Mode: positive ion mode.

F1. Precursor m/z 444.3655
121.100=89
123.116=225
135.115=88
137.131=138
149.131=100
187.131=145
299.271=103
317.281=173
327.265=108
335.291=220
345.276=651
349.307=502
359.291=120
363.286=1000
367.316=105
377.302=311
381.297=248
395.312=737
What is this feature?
Ion C25H50NO5+, likely [M+NH4]+ of C25H46O5; structure open. Retention 11.0 min.
Peaks:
  121.100 C9H13+
  123.116 C9H15+
  135.115 C10H15+
  137.131 C10H17+
  149.131 C11H17+
  187.131 C10H19O3+
  299.271 C22H35+
  317.281 C22H37O+
  327.265 C23H35O+
  335.291 C22H39O2+
  345.276 C23H37O2+ (loss of C2H13NO3)
  349.307 C23H41O2+ (loss of C2H9NO3)
  359.291 C24H39O2+ (loss of CH11NO3)
  363.286 C23H39O3+ (loss of C2H11NO2)
  377.302 C24H41O3+ (loss of CH9NO2)
  381.297 C23H41O4+ (loss of C2H9NO)
  395.312 C24H43O4+ (loss of CH7NO)

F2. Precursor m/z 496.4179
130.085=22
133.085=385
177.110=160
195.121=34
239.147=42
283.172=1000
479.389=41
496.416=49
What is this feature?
Ion C26H58NO7+, likely [M+NH4]+ of C26H54O7; structure open. Class: Organooxygen compounds. Retention 11.1 min.
Peaks:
  239.147 C10H23O6+
  283.172 C12H27O7+
  479.389 C26H55O7+ (loss of NH3)
  496.416 C26H58NO7+ (precursor)
Structure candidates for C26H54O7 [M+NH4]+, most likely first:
  3,6,9,12,15,18-Hexaoxadotriacontan-1-ol, CCCCCCCCCCCCCCOCCOCCOCCOCCOCCOCCO, p=0.43
  CCCCCCCCCCCCC(C)OCCOCCOCCOCCOCCOCCO (in silico), p=0.07
  other, p=0.50

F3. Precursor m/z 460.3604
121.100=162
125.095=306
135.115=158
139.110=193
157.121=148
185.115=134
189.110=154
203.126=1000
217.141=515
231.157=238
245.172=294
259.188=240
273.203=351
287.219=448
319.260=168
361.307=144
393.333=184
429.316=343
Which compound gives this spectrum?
Ion C25H50NO6+, likely [M+NH4]+ of C25H46O6; structure open. Retention 11.1 min.
Peaks:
  121.100 C9H13+
  125.095 C8H13O+
  135.115 C10H15+
  139.110 C9H15O+
  157.121 C9H17O2+
  185.115 C10H17O3+
  189.110 C9H17O4+
  203.126 C10H19O4+
  217.141 C11H21O4+
  231.157 C12H23O4+
  245.172 C13H25O4+
  259.188 C14H27O4+
  273.203 C15H29O4+
  287.219 C16H31O4+
  361.307 C24H41O2+ (loss of CH9NO4)
  429.316 C24H45O6+ (loss of CH5N)

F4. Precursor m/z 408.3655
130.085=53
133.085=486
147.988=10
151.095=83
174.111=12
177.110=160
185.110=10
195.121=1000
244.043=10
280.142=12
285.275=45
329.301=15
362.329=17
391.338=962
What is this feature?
Ion C22H50NO5+, likely [M+NH4]+ of C22H46O5; structure open. Retention 11.1 min.
Peaks:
  151.095 C6H15O4+
  195.121 C8H19O5+
  391.338 C22H47O5+ (loss of NH3)
Structure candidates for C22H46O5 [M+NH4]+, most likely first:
  2-[2-[2-(2-tetradecoxyethoxy)ethoxy]ethoxy]ethanol, CCCCCCCCCCCCCCOCCOCCOCCOCCO, p=0.50
  other, p=0.50

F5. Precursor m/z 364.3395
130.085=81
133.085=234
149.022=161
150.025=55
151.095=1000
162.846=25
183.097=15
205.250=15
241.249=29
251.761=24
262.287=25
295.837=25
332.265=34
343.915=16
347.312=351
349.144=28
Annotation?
Ion C20H46NO4+, likely [M+NH4]+ of C20H42O4; structure open. Retention 11.2 min.
Peaks:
  151.095 C6H15O4+
  347.312 C20H43O4+ (loss of NH3)
Structure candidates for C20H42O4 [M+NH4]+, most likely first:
  2-[2-(2-tetradecoxyethoxy)ethoxy]ethanol, CCCCCCCCCCCCCCOCCOCCOCCO, p=0.45
  CCC(C)CCCCCCCCCCOCCOCCOCCO (in silico), p=0.03
  other, p=0.52

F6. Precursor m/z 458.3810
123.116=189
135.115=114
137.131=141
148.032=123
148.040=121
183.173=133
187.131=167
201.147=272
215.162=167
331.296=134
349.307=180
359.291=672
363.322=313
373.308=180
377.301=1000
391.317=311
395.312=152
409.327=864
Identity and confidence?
Ion C26H52NO5+, likely [M+NH4]+ of C26H48O5; structure open. Retention 11.2 min.
Peaks:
  123.116 C9H15+
  135.115 C10H15+
  137.131 C10H17+
  183.173 C12H23O+
  187.131 C10H19O3+
  201.147 C11H21O3+
  215.162 C12H23O3+
  331.296 C23H39O+
  349.307 C23H41O2+
  359.291 C24H39O2+ (loss of C2H13NO3)
  363.322 C24H43O2+ (loss of C2H9NO3)
  377.301 C24H41O3+ (loss of C2H11NO2)
  391.317 C25H43O3+ (loss of CH9NO2)
  395.312 C24H43O4+ (loss of C2H9NO)
  409.327 C25H45O4+ (loss of CH7NO)

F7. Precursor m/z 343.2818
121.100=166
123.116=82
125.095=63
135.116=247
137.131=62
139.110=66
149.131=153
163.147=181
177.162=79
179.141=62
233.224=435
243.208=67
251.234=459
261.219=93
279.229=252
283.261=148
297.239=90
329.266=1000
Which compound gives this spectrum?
Ion C20H39O4+, likely [M+H]+ of C20H38O4; structure open. Retention 11.2 min.
Peaks:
  121.100 C9H13+
  123.116 C9H15+
  125.095 C8H13O+
  135.116 C10H15+
  137.131 C10H17+
  139.110 C9H15O+
  149.131 C11H17+
  163.147 C12H19+
  177.162 C13H21+
  179.141 C12H19O+
  233.224 C17H29+
  243.208 C18H27+
  251.234 C17H31O+ (loss of C3H8O3)
  261.219 C18H29O+ (loss of C2H10O3)
  279.229 C18H31O2+ (loss of C2H8O2)
  283.261 C18H35O2+ (loss of C2H4O2)
  297.239 C18H33O3+ (loss of C2H6O)
  329.266 C19H37O4+ (loss of CH2)
Structure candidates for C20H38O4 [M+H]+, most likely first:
  Dimethyl octadecanedioate, COC(=O)CCCCCCCCCCCCCCCCC(=O)OC, p=0.06
  other, p=0.94

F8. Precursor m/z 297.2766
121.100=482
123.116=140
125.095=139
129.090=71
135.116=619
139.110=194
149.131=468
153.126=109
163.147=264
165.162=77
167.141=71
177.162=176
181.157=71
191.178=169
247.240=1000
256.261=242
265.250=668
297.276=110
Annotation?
Composition C19H37O2+; not identified further. Retention 11.4 min.
Peaks:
  121.100 C9H13+
  123.116 C9H15+
  125.095 C8H13O+
  129.090 C7H13O2+
  135.116 C10H15+
  139.110 C9H15O+
  149.131 C11H17+
  153.126 C10H17O+
  163.147 C12H19+
  165.162 C12H21+
  167.141 C11H19O+
  181.157 C12H21O+
  247.240 C18H31+ (loss of CH6O2)
  265.250 C18H33O+ (loss of CH4O)
  297.276 C19H37O2+ (precursor)

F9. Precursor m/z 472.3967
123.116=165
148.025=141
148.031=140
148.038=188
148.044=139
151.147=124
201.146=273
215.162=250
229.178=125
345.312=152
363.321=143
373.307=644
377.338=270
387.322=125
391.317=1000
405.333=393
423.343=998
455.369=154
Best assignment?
Ion C27H54NO5+, likely [M+NH4]+ of C27H50O5; structure open. Retention 11.4 min.
Peaks:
  123.116 C9H15+
  151.147 C11H19+
  201.146 C11H21O3+
  215.162 C12H23O3+
  229.178 C13H25O3+
  345.312 C24H41O+
  363.321 C24H43O2+
  373.307 C25H41O2+ (loss of C2H13NO3)
  377.338 C25H45O2+ (loss of C2H9NO3)
  387.322 C26H43O2+ (loss of CH11NO3)
  391.317 C25H43O3+ (loss of C2H11NO2)
  405.333 C26H45O3+ (loss of CH9NO2)
  423.343 C26H47O4+ (loss of CH7NO)
  455.369 C27H51O5+ (loss of NH3)

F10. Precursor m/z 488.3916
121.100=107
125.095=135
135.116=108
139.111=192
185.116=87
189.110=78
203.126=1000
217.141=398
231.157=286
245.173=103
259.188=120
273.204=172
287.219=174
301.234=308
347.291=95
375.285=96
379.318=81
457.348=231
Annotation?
Ion C27H54NO6+, likely [M+NH4]+ of C27H50O6; structure open. Retention 11.6 min.
Peaks:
  121.100 C9H13+
  125.095 C8H13O+
  135.116 C10H15+
  139.111 C9H15O+
  185.116 C10H17O3+
  189.110 C9H17O4+
  203.126 C10H19O4+
  217.141 C11H21O4+
  231.157 C12H23O4+
  245.173 C13H25O4+
  259.188 C14H27O4+
  273.204 C15H29O4+
  287.219 C16H31O4+
  301.234 C17H33O4+
  375.285 C24H39O3+
  379.318 C24H43O3+
  457.348 C26H49O6+ (loss of CH5N)

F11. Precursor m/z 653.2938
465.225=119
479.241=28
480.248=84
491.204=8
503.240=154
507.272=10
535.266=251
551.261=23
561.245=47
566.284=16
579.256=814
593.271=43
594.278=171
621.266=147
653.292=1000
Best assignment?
Ion C37H41N4O7+, likely [M+H]+ of C37H40N4O7; structure open. Retention 11.6 min.
Peaks:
  465.225 C29H29N4O2+
  503.240 C32H31N4O2+
  535.266 C33H35N4O3+
  561.245 C34H33N4O4+ (loss of C3H8O3)
  579.256 C34H35N4O5+ (loss of C3H6O2)
  593.271 C35H37N4O5+ (loss of C2H4O2)
  621.266 C36H37N4O6+ (loss of CH4O)
  653.292 C37H41N4O7+ (precursor)
Structure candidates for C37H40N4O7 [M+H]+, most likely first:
  C=Cc1c(C)c2cc3nc(c4c5nc(cc6[nH]c(cc1[nH]2)c(C)c6CC)C(C)=C5C(=O)OC4(OC)C(=O)OC)C(CCC(=O)OC)C3C, p=0.30
  C=Cc1c2[nH]c(c1C)C=C1N=C(C(=C(O)C(=O)OC)C3=NC(=CC4=NC(=C2)C(C)=C4CC)C(C)=C3C(=O)OC)C(CCC(=O)OC)C1C, p=0.24
  CCC1=C(C=O)c2cc3[nH]c(cc4nc(c5c6[nH]c(cc1n2)c(C)c6C(=O)C5(OC)C(=O)OC)C(CCC(=O)OC)C4C)c(C)c3CC (in silico), p=0.03
  other, p=0.43

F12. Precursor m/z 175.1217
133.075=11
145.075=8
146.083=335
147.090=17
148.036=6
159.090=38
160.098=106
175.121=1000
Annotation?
Ion C11H15N2+, likely [M+H]+ of C11H14N2; structure open. Retention 11.7 min.
Peaks:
  146.083 C9H10N2+•
  147.090 C9H11N2+ (loss of C2H4)
  159.090 C10H11N2+ (loss of CH4)
  160.098 C10H12N2+•
  175.121 C11H15N2+ (precursor)
Structure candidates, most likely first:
  6-methyl-2-propyl-1H-benzimidazole, CCCc1nc2ccc(C)cc2[nH]1 as [M+H]+, p=0.19
  1-ethyl-2,3-dimethylbenzimidazol-3-ium, CCn1c(C)[n+](C)c2ccccc21 as [M]+, p=0.03
  other, p=0.78

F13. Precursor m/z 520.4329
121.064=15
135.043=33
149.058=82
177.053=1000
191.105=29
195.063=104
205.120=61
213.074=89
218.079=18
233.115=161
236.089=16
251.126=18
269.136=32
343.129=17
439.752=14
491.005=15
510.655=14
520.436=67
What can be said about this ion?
Ion C32H58NO4+, likely [M+NH4]+ of C32H54O4; structure open. Retention 12.0 min.
Peaks:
  149.058 C9H9O2+
  177.053 C10H9O3+
  195.063 C10H11O4+
  205.120 C13H17O2+
  233.115 C14H17O3+
  520.436 C32H58NO4+ (precursor)

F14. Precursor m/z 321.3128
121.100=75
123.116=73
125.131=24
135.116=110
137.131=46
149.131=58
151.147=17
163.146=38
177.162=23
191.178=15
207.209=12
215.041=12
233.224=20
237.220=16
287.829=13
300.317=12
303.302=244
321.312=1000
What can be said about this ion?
Composition C22H41O+; not identified further. Retention 12.1 min.
Peaks:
  121.100 C9H13+
  123.116 C9H15+
  125.131 C9H17+
  135.116 C10H15+
  137.131 C10H17+
  149.131 C11H17+
  151.147 C11H19+
  163.146 C12H19+
  177.162 C13H21+
  191.178 C14H23+
  207.209 C15H27+
  233.224 C17H29+ (loss of C5H12O)
  237.220 C16H29O+ (loss of C6H12)
  303.302 C22H39+ (loss of H2O)
  321.312 C22H41O+ (precursor)

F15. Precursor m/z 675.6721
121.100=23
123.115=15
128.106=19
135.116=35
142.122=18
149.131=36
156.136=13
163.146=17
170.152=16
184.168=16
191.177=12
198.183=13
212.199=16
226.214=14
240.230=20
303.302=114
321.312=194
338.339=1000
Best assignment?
Composition C44H87N2O2+; not identified further. Retention 12.1 min.
Peaks:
  303.302 C22H39+
  321.312 C22H41O+
  338.339 C22H44NO+

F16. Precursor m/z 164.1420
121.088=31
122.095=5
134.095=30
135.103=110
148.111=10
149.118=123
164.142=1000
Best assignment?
Ion C11H18N+, likely [M+H]+ of C11H17N; structure open. Retention 12.1 min.
Peaks:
  121.088 C8H11N+•
  122.095 C8H12N+ (loss of C3H6)
  134.095 C9H12N+ (loss of C2H6)
  135.103 C9H13N+•
  148.111 C10H14N+ (loss of CH4)
  149.118 C10H15N+•
  164.142 C11H18N+ (precursor)

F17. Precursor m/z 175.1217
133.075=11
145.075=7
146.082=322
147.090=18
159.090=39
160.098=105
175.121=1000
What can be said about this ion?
Ion C11H15N2+, likely [M+H]+ of C11H14N2; structure open. Retention 12.3 min.
Peaks:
  146.082 C9H10N2+•
  147.090 C9H11N2+ (loss of C2H4)
  159.090 C10H11N2+ (loss of CH4)
  160.098 C10H12N2+•
  175.121 C11H15N2+ (precursor)
Structure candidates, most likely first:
  6-methyl-2-propyl-1H-benzimidazole, CCCc1nc2ccc(C)cc2[nH]1 as [M+H]+, p=0.19
  1-ethyl-2,3-dimethylbenzimidazol-3-ium, CCn1c(C)[n+](C)c2ccccc21 as [M]+, p=0.03
  other, p=0.78

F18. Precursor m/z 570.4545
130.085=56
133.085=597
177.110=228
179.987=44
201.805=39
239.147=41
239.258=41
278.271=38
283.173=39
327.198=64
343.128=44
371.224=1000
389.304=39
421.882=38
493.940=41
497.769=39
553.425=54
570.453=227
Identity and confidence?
Ion C29H64NO9+, likely [M+NH4]+ of C29H60O9; structure open. Retention 12.3 min.
Peaks:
  133.085 C6H13O3+
  177.110 C8H17O4+
  239.147 C10H23O6+
  327.198 C14H31O8+
  371.224 C16H35O9+
  553.425 C29H61O9+ (loss of NH3)
  570.453 C29H64NO9+ (precursor)
Structure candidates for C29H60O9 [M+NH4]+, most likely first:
  CCCCCCCCCCCC(C)OCCOCCOCCOCCOCCOCCOCCOCCO, p=0.23
  CCCCCCCCCCCCCOCCOCCOCCOCCOCCOCCOCCOCCO, p=0.06
  CCCCCCC(CCCCCC)OCCOCCOCCOCCOCCOCCOCCOCCO (in silico), p=0.03
  other, p=0.68

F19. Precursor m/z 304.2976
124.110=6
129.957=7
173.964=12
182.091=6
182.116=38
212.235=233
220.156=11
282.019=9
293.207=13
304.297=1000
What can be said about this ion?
Composition C21H38N+; not identified further. Retention 12.6 min.
Peaks:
  212.235 C14H30N+ (loss of C7H8)
  304.297 C21H38N+ (precursor)

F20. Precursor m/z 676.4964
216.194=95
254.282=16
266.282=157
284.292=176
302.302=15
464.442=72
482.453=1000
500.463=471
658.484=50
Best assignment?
Ion C36H70NO10+, likely [M+H]+ of C36H69NO10; structure open. Retention 12.6 min.
Peaks:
  216.194 C12H26NO2+
  266.282 C18H36N+
  284.292 C18H38NO+
  464.442 C30H58NO2+
  482.453 C30H60NO3+
  500.463 C30H62NO4+
  658.484 C36H68NO9+ (loss of H2O)
Structure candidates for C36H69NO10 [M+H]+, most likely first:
  CCCCCCCCCCCCCCCC(O)C(COC1OC(C(=O)O)C(O)C(O)C1O)NC(=O)C(O)CCCCCCCCCC (in silico), p=0.19
  other, p=0.81

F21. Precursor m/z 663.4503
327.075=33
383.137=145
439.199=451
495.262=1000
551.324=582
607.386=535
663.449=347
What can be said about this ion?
Tris(2,4-di-tert-butylphenyl)phosphate, C42H63O4P, [M+H]+, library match (level 2). SMILES C(C)(C)(C)c1ccc(OP(=O)(Oc2ccc(C(C)(C)C)cc2C(C)(C)C)Oc2ccc(C(C)(C)C)cc2C(C)(C)C)c(C(C)(C)C)c1. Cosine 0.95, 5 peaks. Retention 13.3 min.
Peaks:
  383.137 C22H24O4P+
  439.199 C26H32O4P+
  495.262 C30H40O4P+
  551.324 C34H48O4P+
  607.386 C38H56O4P+ (loss of C4H8)
  663.449 C42H64O4P+ (precursor)

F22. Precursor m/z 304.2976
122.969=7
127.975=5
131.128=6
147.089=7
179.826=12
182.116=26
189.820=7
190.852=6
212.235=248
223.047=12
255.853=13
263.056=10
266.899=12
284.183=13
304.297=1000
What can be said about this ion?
Composition C21H38N+; not identified further. Retention 13.4 min.
Peaks:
  212.235 C14H30N+ (loss of C7H8)
  304.297 C21H38N+ (precursor)

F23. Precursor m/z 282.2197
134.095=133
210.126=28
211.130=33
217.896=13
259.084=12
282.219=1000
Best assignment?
Composition C20H28N+; not identified further. Retention 15.4 min.
Peaks:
  134.095 C9H12N+
  210.126 C15H16N+ (loss of C5H12)
  282.219 C20H28N+ (precursor)
Structure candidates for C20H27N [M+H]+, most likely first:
  N-phenyl-4-(2,4,4-trimethylpentan-2-yl)aniline, CC(C)(C)CC(C)(C)c1ccc(Nc2ccccc2)cc1, p=0.14
  other, p=0.86

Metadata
Listed for the study as a whole: Synechococcus, environmental samples
Instrument: Orbitrap Fusion
Preparation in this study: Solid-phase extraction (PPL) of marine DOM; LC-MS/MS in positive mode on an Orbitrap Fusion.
Material: algal extract diluted in marine DOM
Method: positive mode MS2, Orbitrap Fusion
Dataset: DOM Interlab-LCMS 2021 - lab20
Accession: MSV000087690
